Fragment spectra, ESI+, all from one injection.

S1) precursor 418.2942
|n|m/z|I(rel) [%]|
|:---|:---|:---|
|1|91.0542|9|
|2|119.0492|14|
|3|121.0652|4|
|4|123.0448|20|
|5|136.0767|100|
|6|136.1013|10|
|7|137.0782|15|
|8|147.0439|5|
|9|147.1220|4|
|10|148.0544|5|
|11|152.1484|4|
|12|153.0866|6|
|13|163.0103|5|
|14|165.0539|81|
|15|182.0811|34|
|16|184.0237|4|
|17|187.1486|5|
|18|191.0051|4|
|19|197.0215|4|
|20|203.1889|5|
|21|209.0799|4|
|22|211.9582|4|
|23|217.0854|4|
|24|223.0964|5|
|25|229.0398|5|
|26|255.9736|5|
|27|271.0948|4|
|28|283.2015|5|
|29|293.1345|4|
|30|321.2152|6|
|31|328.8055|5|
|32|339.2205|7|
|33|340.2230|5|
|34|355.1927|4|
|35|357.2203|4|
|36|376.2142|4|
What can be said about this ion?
C25H40NO4+; most likely C25H39NO4 as [M+H]+. No structure assigned. Likely class: Carboxylic acids and derivatives. (p = 0.91). Elutes at 423 s.
Peak formulas, by exact mass: 223.0964 C12H15O4+; 187.1486 C14H19+; 182.0811 C9H12NO3+; 165.0539 C9H9O3+; 147.0439 C9H7O2+; 136.0767 C8H10NO+; 123.0448 C7H7O2+; 119.0492 C8H7O+; 91.0542 C7H7+

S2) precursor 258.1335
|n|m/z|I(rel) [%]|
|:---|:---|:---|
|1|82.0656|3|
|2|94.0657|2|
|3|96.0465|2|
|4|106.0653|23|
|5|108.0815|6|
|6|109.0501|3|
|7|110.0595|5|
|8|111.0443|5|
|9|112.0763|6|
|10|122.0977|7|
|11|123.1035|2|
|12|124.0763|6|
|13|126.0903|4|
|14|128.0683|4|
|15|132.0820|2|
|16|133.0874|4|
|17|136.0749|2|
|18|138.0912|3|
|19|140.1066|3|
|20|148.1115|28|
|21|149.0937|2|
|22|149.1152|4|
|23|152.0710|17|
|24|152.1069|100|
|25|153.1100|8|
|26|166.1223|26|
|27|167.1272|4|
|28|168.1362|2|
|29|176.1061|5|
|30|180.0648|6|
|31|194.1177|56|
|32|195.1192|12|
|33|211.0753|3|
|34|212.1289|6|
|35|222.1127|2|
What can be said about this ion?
C12H20NO5+; most likely C12H19NO5 as [M+H]+. No structure assigned. (p = 0.86). Elutes at 193 s.
Peak formulas, by exact mass: 212.1289 C11H18NO3+ (loss of CH2O2); 194.1177 C11H16NO2+ (loss of CH2O2 + H2O); 180.0648 C9H10NO3+ (loss of C3H10O2); 176.1061 C11H14NO+ (loss of CH6O4); 166.1223 C10H16NO+ (loss of C2H4O4); 152.1069 C9H14NO+; 152.0710 C8H10NO2+; 148.1115 C10H14N+; 124.0763 C7H10NO+; 112.0763 C6H10NO+; 111.0443 C6H7O2+; 110.0595 C6H8NO+; 108.0815 C7H10N+; 106.0653 C7H8N+

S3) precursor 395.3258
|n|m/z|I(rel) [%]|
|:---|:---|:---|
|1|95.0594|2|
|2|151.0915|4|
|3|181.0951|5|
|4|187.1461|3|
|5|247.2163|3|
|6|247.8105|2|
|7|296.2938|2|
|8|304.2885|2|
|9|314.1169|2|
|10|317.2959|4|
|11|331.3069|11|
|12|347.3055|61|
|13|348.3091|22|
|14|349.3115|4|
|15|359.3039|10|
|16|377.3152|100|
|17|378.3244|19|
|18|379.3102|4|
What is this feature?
C23H43N2O3+; most likely C23H42N2O3 as [M+H]+. No structure assigned. (p = 0.95). Elutes at 364 s.
Peak formulas, by exact mass: 378.3244 C23H42N2O2+•; 377.3152 C23H41N2O2+ (loss of H2O); 359.3039 C23H39N2O+ (loss of 2 H2O); 347.3055 C22H39N2O+ (loss of CH4O2)

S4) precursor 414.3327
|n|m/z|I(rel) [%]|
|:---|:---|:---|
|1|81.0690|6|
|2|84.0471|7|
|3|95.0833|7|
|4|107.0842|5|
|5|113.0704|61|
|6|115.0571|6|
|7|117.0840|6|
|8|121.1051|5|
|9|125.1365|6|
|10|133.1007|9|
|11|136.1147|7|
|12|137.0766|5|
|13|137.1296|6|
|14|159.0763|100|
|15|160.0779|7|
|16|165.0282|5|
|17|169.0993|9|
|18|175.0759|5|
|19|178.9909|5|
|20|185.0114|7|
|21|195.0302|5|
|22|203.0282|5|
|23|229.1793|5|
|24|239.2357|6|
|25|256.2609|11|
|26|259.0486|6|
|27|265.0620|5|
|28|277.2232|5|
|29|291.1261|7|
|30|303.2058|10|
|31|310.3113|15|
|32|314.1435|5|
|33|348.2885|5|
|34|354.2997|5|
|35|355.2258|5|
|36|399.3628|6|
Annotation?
C22H44N3O4+; most likely C22H43N3O4 as [M+H]+. No structure assigned. Likely class: Carboxylic acids and derivatives. (p = 0.95). Elutes at 408 s.
Peak formulas, by exact mass: 354.2997 C21H40NO3+ (loss of CH4N2O); 310.3113 C20H40NO+; 229.1793 C13H25O3+; 175.0759 C11H11O2+; 159.0763 C6H11N2O3+; 133.1007 C10H13+; 113.0704 C5H9N2O+; 81.0690 C6H9+
Candidates for C22H43N3O4 [M+H]+, with the chance of each: 0.06 Citrulline-C16:0, CCCCCCCCCCCCCCCC(=O)NC(CCCNC(N)=O)C(=O)O (in silico); 0.94 something else

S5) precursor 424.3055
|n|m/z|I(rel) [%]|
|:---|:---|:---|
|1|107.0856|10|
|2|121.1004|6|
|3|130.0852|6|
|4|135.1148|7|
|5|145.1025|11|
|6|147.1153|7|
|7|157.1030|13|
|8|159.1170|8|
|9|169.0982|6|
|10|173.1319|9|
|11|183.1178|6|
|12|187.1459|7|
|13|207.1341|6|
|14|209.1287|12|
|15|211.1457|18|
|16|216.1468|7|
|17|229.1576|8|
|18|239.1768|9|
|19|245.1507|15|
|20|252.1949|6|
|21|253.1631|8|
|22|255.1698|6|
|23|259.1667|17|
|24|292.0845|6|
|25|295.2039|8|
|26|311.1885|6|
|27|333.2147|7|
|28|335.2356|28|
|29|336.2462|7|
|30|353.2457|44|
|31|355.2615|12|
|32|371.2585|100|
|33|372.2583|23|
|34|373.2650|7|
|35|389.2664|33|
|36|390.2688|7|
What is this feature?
C24H42NO5+; most likely C24H38O5 as [M+NH4]+. No structure assigned. Likely class: Steroids and steroid derivatives. (p = 0.95). Elutes at 311 s.
Peak formulas, by exact mass: 371.2585 C24H35O3+ (loss of 2 H2O + NH3); 353.2457 C24H33O2+ (loss of H9NO3); 335.2356 C24H31O+ (loss of H11NO4); 252.1949 C15H26NO2+; 229.1576 C16H21O+; 173.1319 C13H17+; 159.1170 C12H15+; 121.1004 C9H13+; 107.0856 C8H11+
Candidates for C24H38O5 [M+NH4]+, with the chance of each: 0.11 3-alpha-7-beta-12-keto, CC(CCC(=O)O)C1CCC2C3C(O)CC4CC(O)CCC4(C)C3CC(=O)C12C; 0.08 7-Ketodeoxycholic acid, CC(CCC(=O)O)C1CCC2C3C(=O)CC4CC(O)CCC4(C)C3CC(O)C12C; 0.04 3beta,7alpha,12alpha-Trihydroxychol-5-en-24-oic Acid, CC(CCC(=O)O)C1CCC2C3C(O)C=C4CC(O)CCC4(C)C3CC(O)C12C; 0.04 3-Dehydrocholic acid, CC(CCC(=O)O)C1CCC2C3C(O)CC4CC(=O)CCC4(C)C3CC(O)C12C; 0.03 6alpha,7alpha-Dihydroxy-3-oxo-5beta-cholan-24-oic Acid, CC(CCC(=O)O)C1CCC2C3C(O)C(O)C4CC(=O)CCC4(C)C3CCC12C; 0.70 something else

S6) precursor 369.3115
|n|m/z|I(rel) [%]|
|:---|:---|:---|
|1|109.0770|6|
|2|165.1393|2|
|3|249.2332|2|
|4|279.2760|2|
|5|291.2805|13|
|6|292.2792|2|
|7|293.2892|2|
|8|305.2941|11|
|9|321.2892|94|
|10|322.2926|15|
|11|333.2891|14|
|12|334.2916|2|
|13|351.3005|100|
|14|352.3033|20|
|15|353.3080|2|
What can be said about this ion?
C21H41N2O3+; most likely C21H40N2O3 as [M+H]+. No structure assigned. (p = 0.82). Elutes at 352 s.
Peak formulas, by exact mass: 351.3005 C21H39N2O2+ (loss of H2O); 333.2891 C21H37N2O+ (loss of 2 H2O); 321.2892 C20H37N2O+ (loss of CH4O2); 305.2941 C20H37N2+ (loss of CH2O2 + H2O); 291.2805 C19H35N2+ (loss of C2H6O3); 109.0770 C6H9N2+

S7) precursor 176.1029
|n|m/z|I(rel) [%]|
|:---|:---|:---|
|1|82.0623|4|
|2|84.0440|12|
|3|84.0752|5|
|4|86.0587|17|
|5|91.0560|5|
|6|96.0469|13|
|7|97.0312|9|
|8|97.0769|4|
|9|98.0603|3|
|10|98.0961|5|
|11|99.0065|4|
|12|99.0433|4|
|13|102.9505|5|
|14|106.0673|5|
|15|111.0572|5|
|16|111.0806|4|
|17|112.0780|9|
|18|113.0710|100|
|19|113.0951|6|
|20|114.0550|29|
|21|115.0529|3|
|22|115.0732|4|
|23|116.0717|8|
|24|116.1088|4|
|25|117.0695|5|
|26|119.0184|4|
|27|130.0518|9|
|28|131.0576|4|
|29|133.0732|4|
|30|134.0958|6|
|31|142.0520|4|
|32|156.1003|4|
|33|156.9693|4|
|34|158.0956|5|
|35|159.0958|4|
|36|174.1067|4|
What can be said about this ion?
C6H14N3O3+; most likely C6H13N3O3 as [M+H]+. No structure assigned. Likely class: Carboxylic acids and derivatives. (p = 0.94). Elutes at 17 s.
Peak formulas, by exact mass: 114.0550 C5H8NO2+ (loss of CH6N2O); 113.0710 C5H9N2O+ (loss of CH5NO2); 99.0433 C5H7O2+ (loss of CH7N3O); 97.0769 C5H9N2+ (loss of CH5NO3); 84.0440 C4H6NO+ (loss of C2H8N2O2)
Candidates for C6H13N3O3 [M+H]+, with the chance of each: 0.09 Citrulline, NC(=O)NCCCC(N)C(=O)O; 0.04 2,5,6-triamino-6-hydroxyhex-5-enoic acid, NC(O)=C(N)CCC(N)C(=O)O; 0.03 5-Guanidino-2-hydroxypentanoic acid, N=C(N)NCCCC(O)C(=O)O; 0.84 something else

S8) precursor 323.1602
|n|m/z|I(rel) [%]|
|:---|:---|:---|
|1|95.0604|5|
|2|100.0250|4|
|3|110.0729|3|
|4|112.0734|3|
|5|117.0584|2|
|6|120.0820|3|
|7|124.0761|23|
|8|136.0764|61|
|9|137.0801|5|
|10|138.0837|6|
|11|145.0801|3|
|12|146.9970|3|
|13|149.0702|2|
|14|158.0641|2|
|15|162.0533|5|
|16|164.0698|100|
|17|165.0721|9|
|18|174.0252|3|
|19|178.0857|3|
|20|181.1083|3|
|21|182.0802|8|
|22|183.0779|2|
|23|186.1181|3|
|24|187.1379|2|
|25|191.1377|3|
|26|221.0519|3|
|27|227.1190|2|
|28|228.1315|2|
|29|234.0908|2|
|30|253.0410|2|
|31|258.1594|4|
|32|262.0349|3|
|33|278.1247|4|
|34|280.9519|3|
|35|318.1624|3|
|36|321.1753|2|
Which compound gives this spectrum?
The ion is C16H23N2O5+. (p = 0.92). Elutes at 187 s.
Peak formulas, by exact mass: 182.0802 C9H12NO3+; 164.0698 C9H10NO2+; 136.0764 C8H10NO+; 124.0761 C7H10NO+; 95.0604 C5H7N2+

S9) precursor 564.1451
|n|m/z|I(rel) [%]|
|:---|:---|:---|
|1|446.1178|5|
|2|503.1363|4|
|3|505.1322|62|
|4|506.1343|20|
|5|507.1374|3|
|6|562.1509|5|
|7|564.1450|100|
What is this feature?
Not annotated. Elutes at 295 s.

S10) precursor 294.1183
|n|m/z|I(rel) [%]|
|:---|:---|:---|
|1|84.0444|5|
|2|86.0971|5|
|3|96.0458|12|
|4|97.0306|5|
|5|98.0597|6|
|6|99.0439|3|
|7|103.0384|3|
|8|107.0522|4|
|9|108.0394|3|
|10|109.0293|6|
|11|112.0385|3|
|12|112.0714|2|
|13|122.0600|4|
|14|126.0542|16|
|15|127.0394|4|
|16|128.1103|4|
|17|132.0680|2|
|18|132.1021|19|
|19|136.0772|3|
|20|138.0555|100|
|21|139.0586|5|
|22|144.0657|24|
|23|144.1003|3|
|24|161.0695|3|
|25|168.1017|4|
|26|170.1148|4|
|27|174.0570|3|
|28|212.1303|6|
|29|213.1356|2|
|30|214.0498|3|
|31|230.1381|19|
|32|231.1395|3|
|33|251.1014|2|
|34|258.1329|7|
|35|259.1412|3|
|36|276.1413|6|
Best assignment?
[M+H]+ of C11H19NO8. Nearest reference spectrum N-Acetylmuramic Acid, CC(O)=NC1C(O)OC(CO)C(O)C1OC(C)C(=O)O; the fit is partial, so an isomer is as likely. Class: Organic oxygen compounds / Organooxygen compounds. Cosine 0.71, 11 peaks. Elutes at 22 s.
Peak formulas, by exact mass: 144.0657 C6H10NO3+; 138.0555 C7H8NO2+; 127.0394 C6H7O3+; 126.0542 C6H8NO2+; 109.0293 C6H5O2+; 99.0439 C5H7O2+; 98.0597 C5H8NO+; 84.0444 C4H6NO+

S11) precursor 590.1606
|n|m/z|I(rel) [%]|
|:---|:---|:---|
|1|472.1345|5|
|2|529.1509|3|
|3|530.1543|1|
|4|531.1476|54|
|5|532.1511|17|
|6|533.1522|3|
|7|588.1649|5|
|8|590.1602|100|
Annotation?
Unknown. Elutes at 313 s.

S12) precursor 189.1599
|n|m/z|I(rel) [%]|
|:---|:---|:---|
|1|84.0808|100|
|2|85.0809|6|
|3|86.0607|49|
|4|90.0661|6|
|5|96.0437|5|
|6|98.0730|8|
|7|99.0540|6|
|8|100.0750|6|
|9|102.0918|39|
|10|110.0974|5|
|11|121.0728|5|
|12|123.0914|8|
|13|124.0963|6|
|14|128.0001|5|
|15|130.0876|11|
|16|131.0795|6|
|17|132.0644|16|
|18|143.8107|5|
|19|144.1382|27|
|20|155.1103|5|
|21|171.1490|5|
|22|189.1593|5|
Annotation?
The ion is C9H21N2O2+. Likely class: Carboxylic acids and derivatives. (p = 0.99). Elutes at 15 s.
Peak formulas, by exact mass: 189.1593 C9H21N2O2+ precursor; 171.1490 C9H19N2O+ (loss of H2O); 144.1382 C8H18NO+ (loss of CH3NO); 123.0914 C7H11N2+ (loss of C2H10O2); 110.0974 C7H12N+ (loss of C2H9NO2); 102.0918 C5H12NO+ (loss of C4H9NO); 100.0750 C5H10NO+ (loss of C4H11NO); 96.0437 C5H6NO+ (loss of C4H15NO); 86.0607 C4H8NO+; 84.0808 C5H10N+

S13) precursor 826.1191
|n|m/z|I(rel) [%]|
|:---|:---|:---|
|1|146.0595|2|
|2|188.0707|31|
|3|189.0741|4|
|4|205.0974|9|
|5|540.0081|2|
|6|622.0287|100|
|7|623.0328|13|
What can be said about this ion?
Unassigned. Elutes at 50 s.

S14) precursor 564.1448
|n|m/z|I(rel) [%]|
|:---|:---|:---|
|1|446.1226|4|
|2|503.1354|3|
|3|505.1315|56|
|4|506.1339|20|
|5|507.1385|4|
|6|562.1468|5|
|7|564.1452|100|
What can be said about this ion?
Precursor ion composition C29H19FN7O5+; no structure assigned. Elutes at 294 s.

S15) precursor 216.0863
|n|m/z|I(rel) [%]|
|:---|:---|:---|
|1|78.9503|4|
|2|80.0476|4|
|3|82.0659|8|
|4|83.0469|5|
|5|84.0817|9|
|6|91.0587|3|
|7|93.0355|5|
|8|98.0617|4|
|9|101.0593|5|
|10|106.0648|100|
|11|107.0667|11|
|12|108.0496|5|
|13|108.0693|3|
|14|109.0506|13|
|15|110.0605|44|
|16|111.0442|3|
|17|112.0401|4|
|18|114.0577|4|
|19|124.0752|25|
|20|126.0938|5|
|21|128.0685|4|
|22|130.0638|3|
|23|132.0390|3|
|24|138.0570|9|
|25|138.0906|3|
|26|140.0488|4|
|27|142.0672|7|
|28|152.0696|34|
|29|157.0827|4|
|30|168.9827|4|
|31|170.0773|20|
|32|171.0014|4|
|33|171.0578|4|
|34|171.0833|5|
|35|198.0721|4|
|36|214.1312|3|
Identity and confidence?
The ion is C9H14NO5+. (p = 0.95). Elutes at 41 s.
Peak formulas, by exact mass: 152.0696 C8H10NO2+ (loss of CH2O2 + H2O); 124.0752 C7H10NO+ (loss of C2H4O4); 110.0605 C6H8NO+; 106.0648 C7H8N+; 101.0593 C5H9O2+; 84.0817 C5H10N+; 82.0659 C5H8N+

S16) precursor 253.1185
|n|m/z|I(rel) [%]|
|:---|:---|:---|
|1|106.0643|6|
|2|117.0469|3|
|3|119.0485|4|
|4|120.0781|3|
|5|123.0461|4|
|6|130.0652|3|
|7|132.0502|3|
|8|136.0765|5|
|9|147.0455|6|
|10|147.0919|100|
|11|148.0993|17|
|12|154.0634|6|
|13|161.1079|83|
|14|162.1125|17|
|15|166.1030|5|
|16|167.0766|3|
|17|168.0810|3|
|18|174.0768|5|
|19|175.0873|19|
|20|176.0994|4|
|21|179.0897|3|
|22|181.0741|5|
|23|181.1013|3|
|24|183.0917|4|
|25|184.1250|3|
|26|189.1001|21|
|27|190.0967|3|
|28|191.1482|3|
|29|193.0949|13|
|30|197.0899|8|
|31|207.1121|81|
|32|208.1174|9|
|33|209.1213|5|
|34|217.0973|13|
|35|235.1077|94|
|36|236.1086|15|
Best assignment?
C12H17N2O4+; most likely C12H16N2O4 as [M+H]+. No structure assigned. Likely class: Diazines. (p = 0.97). Elutes at 164 s.
Peak formulas, by exact mass: 235.1077 C12H15N2O3+ (loss of H2O); 217.0973 C12H13N2O2+ (loss of 2 H2O); 207.1121 C11H15N2O2+ (loss of CH2O2); 175.0873 C10H11N2O+ (loss of C2H6O3); 174.0768 C7H12NO4+ (loss of C5H5N); 161.1079 C10H13N2+ (loss of C2H4O4); 148.0993 C9H12N2+•; 147.0919 C9H11N2+; 136.0765 C8H10NO+; 119.0485 C8H7O+; 106.0643 C7H8N+
Candidates for C12H16N2O4 [M+H]+, with the chance of each: 0.43 3-ethyl-2,5-pyrazinedipropanoic acid, CCc1nc(CCC(=O)O)cnc1CCC(=O)O; 0.11 Cc1nc(CCC(=O)O)c(C)nc1CCC(=O)O; 0.03 O=C(O)CCCc1cnc(CCCC(=O)O)cn1 (in silico); 0.43 something else

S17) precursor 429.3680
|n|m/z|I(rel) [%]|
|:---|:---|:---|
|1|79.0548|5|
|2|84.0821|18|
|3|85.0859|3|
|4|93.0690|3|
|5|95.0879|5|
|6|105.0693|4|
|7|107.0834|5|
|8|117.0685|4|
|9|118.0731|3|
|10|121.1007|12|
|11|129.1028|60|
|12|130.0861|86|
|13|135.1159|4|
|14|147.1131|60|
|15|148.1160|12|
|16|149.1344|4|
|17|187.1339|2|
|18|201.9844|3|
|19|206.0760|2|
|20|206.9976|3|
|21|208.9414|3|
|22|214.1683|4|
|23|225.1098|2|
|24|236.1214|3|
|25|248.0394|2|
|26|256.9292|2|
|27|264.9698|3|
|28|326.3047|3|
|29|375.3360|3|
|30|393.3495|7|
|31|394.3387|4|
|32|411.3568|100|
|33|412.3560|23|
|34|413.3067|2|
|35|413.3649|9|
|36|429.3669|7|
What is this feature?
C24H49N2O4+; most likely C24H48N2O4 as [M+H]+. No structure assigned. Likely class: Carboxylic acids and derivatives. (p = 0.97). Elutes at 328 s.
Peak formulas, by exact mass: 429.3669 C24H49N2O4+ precursor; 411.3568 C24H47N2O3+ (loss of H2O); 393.3495 C24H45N2O2+ (loss of 2 H2O); 147.1131 C6H15N2O2+; 135.1159 C10H15+; 130.0861 C6H12NO2+; 129.1028 C6H13N2O+; 121.1007 C9H13+; 105.0693 C8H9+; 79.0548 C6H7+
Candidates for C24H48N2O4 [M+H]+, with the chance of each: 0.18 6-amino-2-(12-hydroxyoctadecanoylamino)hexanoic acid, CCCCCCC(O)CCCCCCCCCCC(=O)NC(CCCCN)C(=O)O; 0.16 CCCCCCCCCCCCCCCC(O)CC(=O)NC(CCCCN)C(=O)O (in silico); 0.66 something else

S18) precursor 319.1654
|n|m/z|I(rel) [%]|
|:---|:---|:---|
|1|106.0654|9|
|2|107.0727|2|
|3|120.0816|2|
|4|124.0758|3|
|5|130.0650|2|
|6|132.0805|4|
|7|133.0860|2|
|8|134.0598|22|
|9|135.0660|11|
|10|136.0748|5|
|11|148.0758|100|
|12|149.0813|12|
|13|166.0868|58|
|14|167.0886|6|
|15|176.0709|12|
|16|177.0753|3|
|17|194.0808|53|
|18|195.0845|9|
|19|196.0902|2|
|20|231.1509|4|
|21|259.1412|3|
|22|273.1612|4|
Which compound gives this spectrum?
C17H23N2O4+; most likely C17H22N2O4 as [M+H]+. No structure assigned. (p = 0.88). Elutes at 227 s.
Peak formulas, by exact mass: 194.0808 C10H12NO3+; 176.0709 C10H10NO2+; 166.0868 C9H12NO2+; 148.0758 C9H10NO+; 136.0748 C8H10NO+; 134.0598 C8H8NO+; 132.0805 C9H10N+; 106.0654 C7H8N+

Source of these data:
Organism: Mus musculus
MS platform: impact
Run details: method: C18 RP-UHPLC, Bruker Maxis Impact, positive ESI; health: healthy; material: caecum tissue; extract: methanol-water (1:1)
Title: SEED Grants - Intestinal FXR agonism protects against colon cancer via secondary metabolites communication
